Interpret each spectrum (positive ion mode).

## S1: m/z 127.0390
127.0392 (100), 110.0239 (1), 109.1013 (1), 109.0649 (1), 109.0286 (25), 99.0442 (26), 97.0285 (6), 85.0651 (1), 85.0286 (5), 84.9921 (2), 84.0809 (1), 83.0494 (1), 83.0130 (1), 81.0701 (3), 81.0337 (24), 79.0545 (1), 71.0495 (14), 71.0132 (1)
The ion is C6H7O3+. Possibly formed in the source. Retention 488 s.
Peak assignments: m/z 71.0495 C4H7O+ loss of C2O2 | m/z 81.0337 C5H5O+ loss of CH2O2 | m/z 83.0130 C4H3O2+ loss of C2H4O | m/z 84.9921 C3HO3+ loss of C3H6 | m/z 85.0286 C4H5O2+ loss of C2H2O | m/z 97.0285 C5H5O2+ loss of CH2O | m/z 99.0442 C5H7O2+ loss of CO | m/z 109.0286 C6H5O2+ loss of H2O | m/z 127.0392 precursor

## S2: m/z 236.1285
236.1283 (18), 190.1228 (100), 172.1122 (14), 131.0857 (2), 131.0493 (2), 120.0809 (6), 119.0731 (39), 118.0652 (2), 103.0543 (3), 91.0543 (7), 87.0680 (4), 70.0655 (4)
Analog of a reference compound (CC(O)CNC(Cc1ccccc1)C(=O)O); mass difference +12.0000, +C. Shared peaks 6, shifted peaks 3. That gives C13H17NO3 ([M+H]+). The scaffold is a hypothesis. Retention 465 s.
Peak assignments: m/z 91.0543 C7H7+ loss of C6H11NO3 | m/z 103.0543 C8H7+ loss of C5H11NO3 | m/z 118.0652 C8H8N+ loss of C5H10O3 | m/z 120.0809 C8H10N+ loss of C5H8O3 | m/z 131.0493 C9H7O+ loss of C4H11NO2 | m/z 172.1122 C12H14N+ loss of CH2O2 + H2O | m/z 190.1228 C12H16NO+ loss of CH2O2 | m/z 236.1283 precursor

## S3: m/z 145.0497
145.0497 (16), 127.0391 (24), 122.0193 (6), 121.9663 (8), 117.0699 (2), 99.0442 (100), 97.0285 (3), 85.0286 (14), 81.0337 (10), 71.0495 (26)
The ion is C6H9O4+. Possibly formed in the source. Retention 479 s.
Peak assignments: m/z 71.0495 C4H7O+ loss of C2H2O3 | m/z 81.0337 C5H5O+ loss of CH2O2 + H2O | m/z 85.0286 C4H5O2+ loss of C2H4O2 | m/z 99.0442 C5H7O2+ loss of CH2O2 | m/z 127.0391 C6H7O3+ loss of H2O | m/z 145.0497 precursor

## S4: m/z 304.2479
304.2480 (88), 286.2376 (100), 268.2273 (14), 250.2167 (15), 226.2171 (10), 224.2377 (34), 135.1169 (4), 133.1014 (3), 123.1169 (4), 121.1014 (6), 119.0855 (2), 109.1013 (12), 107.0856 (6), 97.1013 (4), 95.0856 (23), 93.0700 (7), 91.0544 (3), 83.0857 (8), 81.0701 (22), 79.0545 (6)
Ion C16H34NO4+, likely [M+H]+ of C16H33NO4; structure open. Retention 486 s.
Peak assignments: m/z 79.0545 C6H7+ | m/z 81.0701 C6H9+ | m/z 83.0857 C6H11+ | m/z 93.0700 C7H9+ | m/z 95.0856 C7H11+ | m/z 107.0856 C8H11+ loss of C8H23NO4 | m/z 109.1013 C8H13+ loss of C8H21NO4 | m/z 121.1014 C9H13+ loss of C7H21NO4 | m/z 224.2377 C15H30N+ loss of CH4O4 | m/z 226.2171 C14H28NO+ loss of C2H6O3 | m/z 250.2167 C16H28NO+ loss of 3 H2O | m/z 268.2273 C16H30NO2+ loss of 2 H2O | m/z 286.2376 C16H32NO3+ loss of H2O | m/z 304.2480 precursor

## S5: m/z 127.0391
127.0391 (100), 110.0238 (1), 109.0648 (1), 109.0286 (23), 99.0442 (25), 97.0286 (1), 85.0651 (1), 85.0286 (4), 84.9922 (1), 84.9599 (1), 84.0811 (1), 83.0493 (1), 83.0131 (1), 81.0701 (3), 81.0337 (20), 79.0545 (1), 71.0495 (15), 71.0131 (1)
The ion is C6H7O3+. Retention 464 s.
Peak assignments: m/z 71.0495 C4H7O+ loss of C2O2 | m/z 81.0337 C5H5O+ loss of CH2O2 | m/z 84.9922 C3HO3+ loss of C3H6 | m/z 85.0286 C4H5O2+ loss of C2H2O | m/z 97.0286 C5H5O2+ loss of CH2O | m/z 99.0442 C5H7O2+ loss of CO | m/z 109.0286 C6H5O2+ loss of H2O | m/z 127.0391 precursor

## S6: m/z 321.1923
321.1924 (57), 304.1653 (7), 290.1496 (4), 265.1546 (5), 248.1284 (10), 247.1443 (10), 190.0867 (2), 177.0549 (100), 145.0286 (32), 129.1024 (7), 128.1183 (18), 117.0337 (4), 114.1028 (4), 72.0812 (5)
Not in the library, but it fragments like Feruloyl agmatine (COc1cc(C=CC(=O)NCCCCN=C(N)N)ccc1O) offset by +14.0157 = +CH2. (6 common, 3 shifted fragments) That gives C16H24N4O3 ([M+H]+). The link is tentative. Retention 476 s.
Peak assignments: m/z 114.1028 C5H12N3+ | m/z 117.0337 C8H5O+ | m/z 128.1183 C6H14N3+ loss of C10H11NO3 | m/z 129.1024 C6H13N2O+ loss of C10H12N2O2 | m/z 145.0286 C9H5O2+ loss of C7H20N4O | m/z 177.0549 C10H9O3+ loss of C6H16N4 | m/z 247.1443 C14H19N2O2+ loss of C2H6N2O | m/z 248.1284 C14H18NO3+ loss of C2H7N3 | m/z 290.1496 C15H20N3O3+ loss of CH5N | m/z 304.1653 C16H22N3O3+ loss of NH3 | m/z 321.1924 precursor

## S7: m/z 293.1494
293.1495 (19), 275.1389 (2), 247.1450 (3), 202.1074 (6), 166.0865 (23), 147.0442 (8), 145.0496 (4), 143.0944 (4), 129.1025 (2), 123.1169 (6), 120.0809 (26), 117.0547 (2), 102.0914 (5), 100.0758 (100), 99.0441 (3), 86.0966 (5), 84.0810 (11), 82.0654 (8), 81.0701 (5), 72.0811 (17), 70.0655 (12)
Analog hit: H-Thr-Phe-OH | CC(O)C(N)C(=O)NC(Cc1ccccc1)C(=O)O | [M+H]+ | delta +26.0157 | +C2H2. (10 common, 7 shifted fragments) Likely C15H20N2O4, observed as [M+H]+. The formula is firmer than the structure. Retention 467 s.
Peak assignments: m/z 70.0655 C4H8N+ | m/z 72.0811 C4H10N+ | m/z 82.0654 C5H8N+ | m/z 84.0810 C5H10N+ | m/z 86.0966 C5H12N+ | m/z 99.0441 C5H7O2+ loss of C10H14N2O2 | m/z 100.0758 C5H10NO+ loss of C10H11NO3 | m/z 120.0809 C8H10N+ loss of C7H11NO4 | m/z 129.1025 C6H13N2O+ loss of C9H8O3 | m/z 166.0865 C9H12NO2+ loss of C6H9NO2 | m/z 247.1450 C14H19N2O2+ loss of CH2O2 | m/z 275.1389 C15H19N2O3+ loss of H2O | m/z 293.1495 precursor

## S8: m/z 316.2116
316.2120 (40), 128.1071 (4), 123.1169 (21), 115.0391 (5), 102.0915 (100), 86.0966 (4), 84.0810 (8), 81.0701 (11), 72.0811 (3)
Ion C16H30NO5+, likely [M+H]+ of C16H29NO5; structure open. Class: Fatty Acyls. Retention 461 s.
Peak assignments: m/z 81.0701 C6H9+ | m/z 84.0810 C5H10N+ | m/z 102.0915 C5H12NO+ | m/z 115.0391 C5H7O3+ | m/z 123.1169 C9H15+ loss of C7H15NO5 | m/z 128.1071 C7H14NO+ loss of C9H16O4 | m/z 316.2120 precursor
Ranked candidates for C16H29NO5 [M+H]+: COC(=O)CCC(=O)OCCN1C(C)(C)CC(O)CC1(C)C (11%) | CC1(C)CC(OC(=O)CCCC(=O)O)CC(C)(C)N1CCO (in silico) (3%) | COC(=O)CCC(=O)OC1CC(C)(C)N(CCO)C(C)(C)C1 (in silico) (3%) | none of these (83%)

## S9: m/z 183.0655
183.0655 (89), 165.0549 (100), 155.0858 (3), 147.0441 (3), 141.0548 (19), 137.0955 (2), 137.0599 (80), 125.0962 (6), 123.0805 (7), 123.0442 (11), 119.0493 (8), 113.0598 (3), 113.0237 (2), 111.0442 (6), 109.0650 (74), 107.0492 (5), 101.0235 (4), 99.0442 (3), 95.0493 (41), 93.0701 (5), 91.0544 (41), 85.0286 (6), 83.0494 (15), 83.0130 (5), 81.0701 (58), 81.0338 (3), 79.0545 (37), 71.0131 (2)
The ion is C9H11O4+. Retention 468 s.
Peak assignments: m/z 79.0545 C6H7+ loss of C3H4O4 | m/z 81.0701 C6H9+ loss of C3H2O4 | m/z 83.0130 C4H3O2+ loss of C5H8O2 | m/z 83.0494 C5H7O+ loss of C4H4O3 | m/z 85.0286 C4H5O2+ loss of C5H6O2 | m/z 91.0544 C7H7+ loss of C2H4O4 | m/z 93.0701 C7H9+ loss of C2H2O4 | m/z 95.0493 C6H7O+ loss of C3H4O3 | m/z 107.0492 C7H7O+ loss of C2H4O3 | m/z 109.0650 C7H9O+ loss of C2H2O3 | m/z 111.0442 C6H7O2+ loss of C3H4O2 | m/z 119.0493 C8H7O+ loss of CH2O2 + H2O | m/z 123.0442 C7H7O2+ loss of C2H4O2 | m/z 137.0599 C8H9O2+ loss of CH2O2 | m/z 141.0548 C7H9O3+ loss of C2H2O | m/z 165.0549 C9H9O3+ loss of H2O | m/z 183.0655 precursor

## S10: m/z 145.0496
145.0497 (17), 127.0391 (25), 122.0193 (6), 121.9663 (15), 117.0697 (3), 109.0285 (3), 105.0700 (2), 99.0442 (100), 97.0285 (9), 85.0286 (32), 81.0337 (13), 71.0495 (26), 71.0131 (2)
The ion is C6H9O4+. Retention 496 s.
Peak assignments: m/z 71.0495 C4H7O+ loss of C2H2O3 | m/z 81.0337 C5H5O+ loss of CH2O2 + H2O | m/z 85.0286 C4H5O2+ loss of C2H4O2 | m/z 97.0285 C5H5O2+ loss of CH4O2 | m/z 99.0442 C5H7O2+ loss of CH2O2 | m/z 127.0391 C6H7O3+ loss of H2O | m/z 145.0497 precursor

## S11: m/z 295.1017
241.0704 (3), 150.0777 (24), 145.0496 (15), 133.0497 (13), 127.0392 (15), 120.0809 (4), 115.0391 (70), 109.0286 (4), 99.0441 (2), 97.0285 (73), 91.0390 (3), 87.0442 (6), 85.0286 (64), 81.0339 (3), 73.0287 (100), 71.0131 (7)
Best ion formula, uncertain: C11H19O9+. Retention 495 s.
Peak assignments: m/z 71.0131 C3H3O2+ | m/z 73.0287 C3H5O2+ | m/z 85.0286 C4H5O2+ | m/z 87.0442 C4H7O2+ | m/z 97.0285 C5H5O2+ loss of C6H14O7 | m/z 115.0391 C5H7O3+ loss of C6H12O6 | m/z 127.0392 C6H7O3+ loss of C5H12O6 | m/z 133.0497 C5H9O4+ loss of C6H10O5 | m/z 145.0496 C6H9O4+ loss of C5H10O5
Ranked candidates for C11H20O10 [M+H-H2O]+: Vicianose, OC1COC(OCC2OC(O)C(O)C(O)C2O)C(O)C1O (29%) | none of these (71%)

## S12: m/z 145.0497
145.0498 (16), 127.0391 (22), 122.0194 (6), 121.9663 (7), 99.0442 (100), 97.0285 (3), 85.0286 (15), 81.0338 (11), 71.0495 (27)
The ion is C6H9O4+. Possibly formed in the source. Retention 470 s.
Peak assignments: m/z 71.0495 C4H7O+ loss of C2H2O3 | m/z 81.0338 C5H5O+ loss of CH2O2 + H2O | m/z 85.0286 C4H5O2+ loss of C2H4O2 | m/z 99.0442 C5H7O2+ loss of CH2O2 | m/z 127.0391 C6H7O3+ loss of H2O | m/z 145.0498 precursor

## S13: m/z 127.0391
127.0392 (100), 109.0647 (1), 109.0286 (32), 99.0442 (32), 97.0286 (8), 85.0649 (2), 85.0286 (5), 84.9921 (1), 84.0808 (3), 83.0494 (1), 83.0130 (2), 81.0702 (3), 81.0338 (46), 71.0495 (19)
The ion is C6H7O3+. Retention 472 s.
Peak assignments: m/z 71.0495 C4H7O+ loss of C2O2 | m/z 81.0338 C5H5O+ loss of CH2O2 | m/z 83.0130 C4H3O2+ loss of C2H4O | m/z 85.0286 C4H5O2+ loss of C2H2O | m/z 97.0286 C5H5O2+ loss of CH2O | m/z 99.0442 C5H7O2+ loss of CO | m/z 109.0286 C6H5O2+ loss of H2O | m/z 127.0392 precursor

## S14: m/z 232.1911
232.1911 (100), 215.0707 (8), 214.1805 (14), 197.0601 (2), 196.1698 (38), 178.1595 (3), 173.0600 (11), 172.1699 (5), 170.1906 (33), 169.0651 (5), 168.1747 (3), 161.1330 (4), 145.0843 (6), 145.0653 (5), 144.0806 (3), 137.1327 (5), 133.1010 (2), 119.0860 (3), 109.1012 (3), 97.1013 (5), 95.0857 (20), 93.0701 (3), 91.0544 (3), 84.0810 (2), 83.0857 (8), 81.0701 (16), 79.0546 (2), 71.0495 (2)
The ion is C12H26NO3+. Retention 477 s.
Peak assignments: m/z 71.0495 C4H7O+ loss of C8H19NO2 | m/z 79.0546 C6H7+ loss of C6H19NO3 | m/z 81.0701 C6H9+ loss of C6H17NO3 | m/z 83.0857 C6H11+ loss of C6H15NO3 | m/z 84.0810 C5H10N+ loss of C7H16O3 | m/z 91.0544 C7H7+ loss of C5H19NO3 | m/z 93.0701 C7H9+ loss of C5H17NO3 | m/z 95.0857 C7H11+ loss of C5H15NO3 | m/z 97.1013 C7H13+ loss of C5H13NO3 | m/z 109.1012 C8H13+ loss of C4H13NO3 | m/z 119.0860 C9H11+ loss of C3H15NO3 | m/z 133.1010 C10H13+ loss of C2H13NO3 | m/z 137.1327 C10H17+ loss of C2H9NO3 | m/z 161.1330 C12H17+ loss of H9NO3 | m/z 168.1747 C11H22N+ loss of CH2O2 + H2O | m/z 170.1906 C11H24N+ loss of CH2O3 | m/z 172.1699 C10H22NO+ loss of C2H4O2 | m/z 178.1595 C12H20N+ loss of 3 H2O | m/z 196.1698 C12H22NO+ loss of 2 H2O | m/z 214.1805 C12H24NO2+ loss of H2O | m/z 232.1911 precursor

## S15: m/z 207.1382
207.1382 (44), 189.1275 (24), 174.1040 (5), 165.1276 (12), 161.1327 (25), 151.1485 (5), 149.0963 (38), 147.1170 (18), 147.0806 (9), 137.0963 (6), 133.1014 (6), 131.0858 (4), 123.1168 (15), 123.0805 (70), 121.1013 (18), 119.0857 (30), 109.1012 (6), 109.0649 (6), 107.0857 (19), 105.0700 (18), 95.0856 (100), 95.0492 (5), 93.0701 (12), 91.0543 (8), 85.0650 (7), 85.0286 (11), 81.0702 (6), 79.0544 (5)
The ion is C13H19O2+. Retention 494 s.
Peak assignments: m/z 79.0544 C6H7+ loss of C7H12O2 | m/z 81.0702 C6H9+ loss of C7H10O2 | m/z 85.0286 C4H5O2+ loss of C9H14 | m/z 85.0650 C5H9O+ loss of C8H10O | m/z 91.0543 C7H7+ loss of C6H12O2 | m/z 93.0701 C7H9+ loss of C6H10O2 | m/z 95.0492 C6H7O+ loss of C7H12O | m/z 95.0856 C7H11+ loss of C6H8O2 | m/z 105.0700 C8H9+ loss of C5H10O2 | m/z 107.0857 C8H11+ loss of C5H8O2 | m/z 109.0649 C7H9O+ loss of C6H10O | m/z 109.1012 C8H13+ loss of C5H6O2 | m/z 119.0857 C9H11+ loss of C4H8O2 | m/z 121.1013 C9H13+ loss of C4H6O2 | m/z 123.0805 C8H11O+ loss of C5H8O | m/z 123.1168 C9H15+ loss of C4H4O2 | m/z 131.0858 C10H11+ loss of C3H8O2 | m/z 133.1014 C10H13+ loss of C3H6O2 | m/z 137.0963 C9H13O+ loss of C4H6O | m/z 147.0806 C10H11O+ loss of C3H8O | m/z 147.1170 C11H15+ loss of C2H4O2 | m/z 149.0963 C10H13O+ loss of C3H6O | m/z 151.1485 C11H19+ loss of C2O2 | m/z 161.1327 C12H17+ loss of CH2O2 | m/z 165.1276 C11H17O+ loss of C2H2O | m/z 189.1275 C13H17O+ loss of H2O | m/z 207.1382 precursor
Ranked candidates for C13H18O2 [M+H]+: 4-Oxo-b-ionone, CC(=O)C=CC1=C(C)C(=O)CCC1(C)C (8%) | 3,5,5-trimethyl-4-[(E)-3-oxobut-1-enyl]cyclohex-2-en-1-one, CC(=O)C=CC1C(C)=CC(=O)CC1(C)C (5%) | none of these (87%)

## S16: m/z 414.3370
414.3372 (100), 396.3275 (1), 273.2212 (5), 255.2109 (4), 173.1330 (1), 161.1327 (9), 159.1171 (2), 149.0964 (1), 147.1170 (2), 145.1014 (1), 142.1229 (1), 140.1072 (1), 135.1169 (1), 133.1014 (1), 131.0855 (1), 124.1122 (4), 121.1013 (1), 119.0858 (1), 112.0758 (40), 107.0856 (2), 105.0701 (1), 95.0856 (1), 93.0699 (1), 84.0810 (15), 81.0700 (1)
The ion is C27H44NO2+. Retention 495 s.
Peak assignments: m/z 84.0810 C5H10N+ | m/z 107.0856 C8H11+ | m/z 112.0758 C6H10NO+ | m/z 124.1122 C8H14N+ | m/z 147.1170 C11H15+ | m/z 161.1327 C12H17+ | m/z 255.2109 C19H27+ loss of C8H17NO2 | m/z 273.2212 C19H29O+ loss of C8H15NO | m/z 414.3372 precursor

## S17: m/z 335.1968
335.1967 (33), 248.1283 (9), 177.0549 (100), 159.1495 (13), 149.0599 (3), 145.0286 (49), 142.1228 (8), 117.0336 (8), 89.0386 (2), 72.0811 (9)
Level 3: related to the [M+H]+ ion of Feruloylputrescine, COc1cc(C=CC(=O)NCCCCN)ccc1O, with +C4H6O (+70.0419 Da). 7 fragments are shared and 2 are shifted. So [M+H]+ of C18H26N2O4. The formula is firmer than the structure. Retention 469 s.
Peak assignments: m/z 72.0811 C4H10N+ | m/z 89.0386 C7H5+ | m/z 117.0336 C8H5O+ | m/z 142.1228 C8H16NO+ loss of C10H11NO3 | m/z 145.0286 C9H5O2+ loss of C9H22N2O2 | m/z 149.0599 C9H9O2+ loss of C9H18N2O2 | m/z 159.1495 C8H19N2O+ loss of C10H8O3 | m/z 177.0549 C10H9O3+ loss of C8H18N2O | m/z 248.1283 C14H18NO3+ loss of C4H9NO | m/z 335.1967 precursor

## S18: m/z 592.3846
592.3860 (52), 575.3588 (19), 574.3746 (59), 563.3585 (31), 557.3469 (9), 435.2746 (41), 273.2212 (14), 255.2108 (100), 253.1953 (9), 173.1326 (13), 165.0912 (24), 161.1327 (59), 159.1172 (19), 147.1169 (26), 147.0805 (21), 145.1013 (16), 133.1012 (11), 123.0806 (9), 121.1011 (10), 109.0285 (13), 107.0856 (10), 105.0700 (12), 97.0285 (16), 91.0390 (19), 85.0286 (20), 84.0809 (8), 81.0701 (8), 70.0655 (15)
Ion C33H54NO8+, likely [M+H]+ of C33H53NO8; structure open. Class: Steroids and steroid derivatives. Retention 495 s.
Peak assignments: m/z 70.0655 C4H8N+ | m/z 81.0701 C6H9+ | m/z 84.0809 C5H10N+ | m/z 85.0286 C4H5O2+ | m/z 91.0390 C3H7O3+ | m/z 97.0285 C5H5O2+ | m/z 105.0700 C8H9+ | m/z 107.0856 C8H11+ | m/z 109.0285 C6H5O2+ | m/z 121.1011 C9H13+ | m/z 123.0806 C8H11O+ | m/z 133.1012 C10H13+ | m/z 145.1013 C11H13+ | m/z 147.0805 C10H11O+ | m/z 147.1169 C11H15+ | m/z 159.1172 C12H15+ | m/z 161.1327 C12H17+ | m/z 165.0912 C10H13O2+ | m/z 173.1326 C13H17+ | m/z 253.1953 C19H25+ | m/z 255.2108 C19H27+ | m/z 273.2212 C19H29O+ | m/z 435.2746 C25H39O6+ loss of C8H15NO2 | m/z 557.3469 C33H49O7+ loss of H2O + NH3 | m/z 563.3585 C32H51O8+ loss of CH3N | m/z 574.3746 C33H52NO7+ loss of H2O | m/z 575.3588 C33H51O8+ loss of NH3 | m/z 592.3860 precursor
Ranked candidates for C33H53NO8 [M+H]+: CC1CNC2(OC3CC4C5CCC6CC(OC7OC(CO)C(O)C(O)C7O)CCC6(C)C5CCC4(C)C3C2C)C(=O)C1 (in silico) (15%) | none of these (85%)

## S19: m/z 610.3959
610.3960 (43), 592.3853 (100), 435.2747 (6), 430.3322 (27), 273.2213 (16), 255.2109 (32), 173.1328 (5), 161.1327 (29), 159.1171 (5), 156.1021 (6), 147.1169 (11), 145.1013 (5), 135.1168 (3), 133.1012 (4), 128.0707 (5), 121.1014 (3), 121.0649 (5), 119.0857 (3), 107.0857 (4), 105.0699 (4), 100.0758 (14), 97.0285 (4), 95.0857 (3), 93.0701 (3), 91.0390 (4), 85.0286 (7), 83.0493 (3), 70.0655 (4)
Ion C33H56NO9+, likely [M+H]+ of C33H55NO9; structure open. Retention 484 s.
Peak assignments: m/z 70.0655 C4H8N+ | m/z 85.0286 C4H5O2+ | m/z 91.0390 C3H7O3+ | m/z 97.0285 C5H5O2+ | m/z 100.0758 C5H10NO+ | m/z 105.0699 C8H9+ | m/z 121.0649 C8H9O+ | m/z 128.0707 C6H10NO2+ | m/z 145.1013 C11H13+ | m/z 147.1169 C11H15+ | m/z 156.1021 C8H14NO2+ | m/z 159.1171 C12H15+ | m/z 161.1327 C12H17+ | m/z 173.1328 C13H17+ | m/z 255.2109 C19H27+ | m/z 273.2213 C19H29O+ | m/z 430.3322 C27H44NO3+ loss of C6H12O6 | m/z 435.2747 C25H39O6+ loss of C8H17NO3 | m/z 592.3853 C33H54NO8+ loss of H2O | m/z 610.3960 precursor
Ranked candidates for C33H55NO9 [M+H]+: CC1C2C(CC3C4CCC5CC(OC6OC(CO)C(O)C(O)C6O)CCC5(C)C4CCC32C)OC12NCC(CO)CC2O (in silico) (14%) | none of these (86%)

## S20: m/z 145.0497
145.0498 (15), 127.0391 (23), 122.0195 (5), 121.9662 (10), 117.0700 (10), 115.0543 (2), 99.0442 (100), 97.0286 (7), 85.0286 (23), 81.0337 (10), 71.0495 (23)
The ion is C6H9O4+. Possibly formed in the source. Retention 487 s.
Peak assignments: m/z 71.0495 C4H7O+ loss of C2H2O3 | m/z 81.0337 C5H5O+ loss of CH2O2 + H2O | m/z 85.0286 C4H5O2+ loss of C2H4O2 | m/z 97.0286 C5H5O2+ loss of CH4O2 | m/z 99.0442 C5H7O2+ loss of CH2O2 | m/z 127.0391 C6H7O3+ loss of H2O | m/z 145.0498 precursor

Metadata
Species: Solanum lycopersicum
Instrument: Q Exactive
Material: Locular Tissue
Extract: methanol-water (1:1)
Method: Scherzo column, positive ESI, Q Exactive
Title: Tomato Endophyte Positive Mode
Tags: Tomato, Endophyte
